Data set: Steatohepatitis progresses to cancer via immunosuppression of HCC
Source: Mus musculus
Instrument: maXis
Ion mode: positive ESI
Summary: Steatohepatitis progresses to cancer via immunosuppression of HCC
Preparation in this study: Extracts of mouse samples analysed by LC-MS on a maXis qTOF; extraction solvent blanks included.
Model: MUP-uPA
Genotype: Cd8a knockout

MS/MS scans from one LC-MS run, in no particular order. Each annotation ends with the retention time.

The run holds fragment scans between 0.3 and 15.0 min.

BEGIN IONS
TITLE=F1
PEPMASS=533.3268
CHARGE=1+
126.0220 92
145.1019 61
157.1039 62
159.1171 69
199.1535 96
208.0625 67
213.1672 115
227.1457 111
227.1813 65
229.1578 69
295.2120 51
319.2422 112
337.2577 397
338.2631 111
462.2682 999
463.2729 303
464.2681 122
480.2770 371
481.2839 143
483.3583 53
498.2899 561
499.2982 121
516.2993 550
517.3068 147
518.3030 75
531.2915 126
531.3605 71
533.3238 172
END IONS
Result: Formula C26H45NO7S, ion [M+NH4]+. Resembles Taurocholic acid (C12(C)C(O)CC3C(C(O)CC4CC(O)CCC43C)C1CCC2C(C)CCC(=O)NCCS(=O)(=O)O) but not peak for peak; possibly an isomer. Compound class: Lipids and lipid-like molecules / Steroids and steroid derivatives. Observed at 273 s.

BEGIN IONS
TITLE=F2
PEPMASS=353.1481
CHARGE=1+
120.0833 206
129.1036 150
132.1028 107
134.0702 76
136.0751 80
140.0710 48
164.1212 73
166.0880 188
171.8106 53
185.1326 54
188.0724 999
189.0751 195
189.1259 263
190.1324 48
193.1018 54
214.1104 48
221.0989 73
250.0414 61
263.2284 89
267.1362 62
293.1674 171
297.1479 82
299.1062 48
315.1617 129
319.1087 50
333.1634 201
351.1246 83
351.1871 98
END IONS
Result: The ion is C18H22N2NaO4+. Another ion of the same compound would help confirm this. Observed at 69 s.

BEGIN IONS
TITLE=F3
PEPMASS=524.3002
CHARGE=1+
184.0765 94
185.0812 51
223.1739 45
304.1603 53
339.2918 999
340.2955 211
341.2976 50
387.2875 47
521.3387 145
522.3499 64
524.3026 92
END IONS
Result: The ion is C24H47NO9P+. Likely class: Glycerophospholipids. Observed at 452 s.

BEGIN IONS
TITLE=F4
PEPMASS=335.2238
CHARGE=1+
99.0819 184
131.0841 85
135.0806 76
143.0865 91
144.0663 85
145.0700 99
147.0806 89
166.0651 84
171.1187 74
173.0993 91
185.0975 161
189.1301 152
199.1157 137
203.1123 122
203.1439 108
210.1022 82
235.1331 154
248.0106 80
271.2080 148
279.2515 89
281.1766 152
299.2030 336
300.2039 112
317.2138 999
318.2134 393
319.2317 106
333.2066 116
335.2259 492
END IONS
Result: The ion is C20H31O4+. Observed at 359 s.

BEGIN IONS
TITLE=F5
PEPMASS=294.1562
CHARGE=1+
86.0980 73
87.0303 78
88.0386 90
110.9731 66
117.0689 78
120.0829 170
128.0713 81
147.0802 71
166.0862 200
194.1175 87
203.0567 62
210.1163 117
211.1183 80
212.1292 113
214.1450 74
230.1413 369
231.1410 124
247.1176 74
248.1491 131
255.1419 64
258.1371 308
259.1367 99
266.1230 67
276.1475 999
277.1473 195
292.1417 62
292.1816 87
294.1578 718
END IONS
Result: Assigned ions: 276.1475 C12H22NO6+, 230.1413 C11H20NO4+. C12H24NO7+; most likely C12H23NO7 as [M+H]+. No structure assigned. Observed at 79 s.

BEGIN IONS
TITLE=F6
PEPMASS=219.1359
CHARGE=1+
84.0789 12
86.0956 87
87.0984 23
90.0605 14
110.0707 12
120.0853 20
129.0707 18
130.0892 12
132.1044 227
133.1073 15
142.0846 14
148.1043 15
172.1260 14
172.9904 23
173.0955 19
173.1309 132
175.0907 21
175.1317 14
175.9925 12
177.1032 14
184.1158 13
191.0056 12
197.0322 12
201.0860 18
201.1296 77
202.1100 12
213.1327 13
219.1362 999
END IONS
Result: C9H19N2O4+; most likely C9H18N2O4 as [M+H]+. No structure assigned. Likely class: Carboxylic acids and derivatives. Observed at 77 s.
Ranked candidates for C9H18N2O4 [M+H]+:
  Serylleucine, CC(C)CC(NC(=O)C(N)CO)C(=O)O 0.43
  Ser-Ile, CCC(C)C(NC(=O)C(N)CO)C(=O)O 0.04
  CC(C)CC(NC(=O)C(O)CN)C(=O)O 0.04
  something else 0.49

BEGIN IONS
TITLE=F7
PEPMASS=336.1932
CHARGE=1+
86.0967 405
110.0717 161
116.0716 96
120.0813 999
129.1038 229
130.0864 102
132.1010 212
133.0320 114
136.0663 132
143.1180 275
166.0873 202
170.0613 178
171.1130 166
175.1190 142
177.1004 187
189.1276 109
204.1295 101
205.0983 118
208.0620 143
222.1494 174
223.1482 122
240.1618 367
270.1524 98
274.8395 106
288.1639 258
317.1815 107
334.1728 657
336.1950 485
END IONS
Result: Main product ions: 240.1618 C13H22NO3+, 143.1180 C7H15N2O+, 120.0813 C8H10N+, 86.0967 C5H12N+. C17H26N3O4+; most likely C17H25N3O4 as [M+H]+. No structure assigned. Observed at 173 s.

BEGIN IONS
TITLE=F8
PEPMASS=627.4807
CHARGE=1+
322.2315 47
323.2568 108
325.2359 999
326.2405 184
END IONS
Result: The ion is C34H68NaO8+. Likely class: Glycerolipids. Observed at 511 s.

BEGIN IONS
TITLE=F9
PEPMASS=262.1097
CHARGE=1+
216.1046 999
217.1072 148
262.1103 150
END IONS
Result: C14H16NO4+; most likely C14H15NO4 as [M+H]+. No structure assigned. Observed at 211 s.

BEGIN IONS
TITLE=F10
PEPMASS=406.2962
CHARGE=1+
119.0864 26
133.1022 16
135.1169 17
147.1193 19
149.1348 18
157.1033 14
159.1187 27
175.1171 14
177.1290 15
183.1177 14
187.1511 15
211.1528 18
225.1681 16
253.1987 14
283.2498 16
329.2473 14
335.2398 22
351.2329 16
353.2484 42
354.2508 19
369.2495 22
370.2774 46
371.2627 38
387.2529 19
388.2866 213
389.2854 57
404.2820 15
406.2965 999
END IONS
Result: Fragment formulas: 388.2866 C24H38NO3+, 370.2774 C24H36NO2+. The ion is C24H40NO4+. Likely class: Steroids and steroid derivatives. Observed at 245 s.

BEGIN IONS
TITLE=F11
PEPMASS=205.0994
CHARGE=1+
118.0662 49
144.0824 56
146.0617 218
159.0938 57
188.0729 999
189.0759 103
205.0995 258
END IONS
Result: The ion is C11H13N2O2+. Likely class: Indoles and derivatives. Observed at 105 s.

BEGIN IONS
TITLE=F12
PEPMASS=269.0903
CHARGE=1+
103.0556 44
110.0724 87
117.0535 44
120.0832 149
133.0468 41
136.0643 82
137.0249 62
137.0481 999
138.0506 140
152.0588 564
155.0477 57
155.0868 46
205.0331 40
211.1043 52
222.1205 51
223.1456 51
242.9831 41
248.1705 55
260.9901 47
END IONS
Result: C10H13N4O5+; most likely C10H12N4O5 as [M+H]+. No structure assigned. Observed at 69 s.
Ranked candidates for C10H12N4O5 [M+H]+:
  Allopurinol riboside, OCC1OC(n2ncc3c(O)ncnc32)C(O)C1O 0.10
  Inosine, O=c1nc[nH]c2c1ncn2C1OC(CO)C(O)C1O 0.08
  something else 0.82

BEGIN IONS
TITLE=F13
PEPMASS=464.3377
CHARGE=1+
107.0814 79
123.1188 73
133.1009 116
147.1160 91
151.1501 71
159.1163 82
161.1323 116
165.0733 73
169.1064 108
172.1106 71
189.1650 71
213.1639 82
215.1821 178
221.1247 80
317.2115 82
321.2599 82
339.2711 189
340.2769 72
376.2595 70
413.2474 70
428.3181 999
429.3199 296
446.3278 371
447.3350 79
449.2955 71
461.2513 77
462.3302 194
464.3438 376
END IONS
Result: The ion is C27H46NO5+. Likely class: Steroids and steroid derivatives. Observed at 370 s.

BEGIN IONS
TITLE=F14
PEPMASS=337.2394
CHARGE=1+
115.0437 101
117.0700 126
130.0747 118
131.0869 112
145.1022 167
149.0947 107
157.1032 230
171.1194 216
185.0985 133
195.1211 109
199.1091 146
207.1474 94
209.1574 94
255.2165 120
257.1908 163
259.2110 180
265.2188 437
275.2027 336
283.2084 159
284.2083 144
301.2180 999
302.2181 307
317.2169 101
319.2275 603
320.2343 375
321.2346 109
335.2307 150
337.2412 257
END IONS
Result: Main product ions: 319.2275 C20H31O3+, 301.2180 C20H29O2+, 275.2027 C18H27O2+, 265.2188 C17H29O2+, 171.1194 C13H15+, 157.1032 C12H13+. The ion is C20H33O4+. Observed at 294 s.

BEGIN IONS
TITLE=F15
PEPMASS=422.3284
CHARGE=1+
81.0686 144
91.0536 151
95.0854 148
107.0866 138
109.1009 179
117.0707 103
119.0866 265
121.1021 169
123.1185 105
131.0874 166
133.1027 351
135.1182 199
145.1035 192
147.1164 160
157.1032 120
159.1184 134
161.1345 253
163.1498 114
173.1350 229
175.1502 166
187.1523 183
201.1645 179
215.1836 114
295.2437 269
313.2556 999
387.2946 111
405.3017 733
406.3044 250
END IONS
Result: The ion is C25H44NO4+. Likely class: Glycerolipids. Observed at 559 s.

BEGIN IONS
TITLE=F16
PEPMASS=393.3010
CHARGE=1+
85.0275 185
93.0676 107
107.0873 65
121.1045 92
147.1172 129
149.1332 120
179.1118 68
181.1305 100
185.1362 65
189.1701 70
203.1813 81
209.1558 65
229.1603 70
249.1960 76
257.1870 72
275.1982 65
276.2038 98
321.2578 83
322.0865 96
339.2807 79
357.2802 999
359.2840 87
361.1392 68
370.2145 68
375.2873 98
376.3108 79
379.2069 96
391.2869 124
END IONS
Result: Fragment formulas: 357.2802 C24H37O2+, 85.0275 C4H5O2+. The ion is C24H41O4+. Likely class: Steroids and steroid derivatives. Observed at 411 s.
Ranked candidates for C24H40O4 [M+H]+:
  Hyodeoxycholic acid, CC(CCC(=O)O)C1CCC2C3CC(O)C4CC(O)CCC4(C)C3CCC12C 0.16
  Deoxycholic acid, CC(CCC(=O)O)C1CCC2C3CCC4CC(O)CCC4(C)C3CC(O)C12C 0.04
  CC(CCC(=O)O)C1CCC2C3CCC4CC(O)CCC4(CO)C3CCC12C 0.03
  something else 0.77

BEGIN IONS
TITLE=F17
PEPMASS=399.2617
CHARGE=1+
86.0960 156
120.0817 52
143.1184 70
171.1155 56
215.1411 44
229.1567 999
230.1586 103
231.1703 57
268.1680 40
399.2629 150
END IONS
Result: C19H35N4O5+; most likely C19H34N4O5 as [M+H]+. No structure assigned. Likely class: Polypeptides. Observed at 173 s.

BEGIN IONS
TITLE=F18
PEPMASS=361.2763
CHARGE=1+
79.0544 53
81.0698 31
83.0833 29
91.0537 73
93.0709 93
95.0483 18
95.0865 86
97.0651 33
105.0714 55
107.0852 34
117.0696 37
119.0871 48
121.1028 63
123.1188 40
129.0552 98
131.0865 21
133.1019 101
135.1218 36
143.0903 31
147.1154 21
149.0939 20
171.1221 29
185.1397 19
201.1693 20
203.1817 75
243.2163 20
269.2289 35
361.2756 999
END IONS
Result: The ion is C23H37O3+. Observed at 543 s.
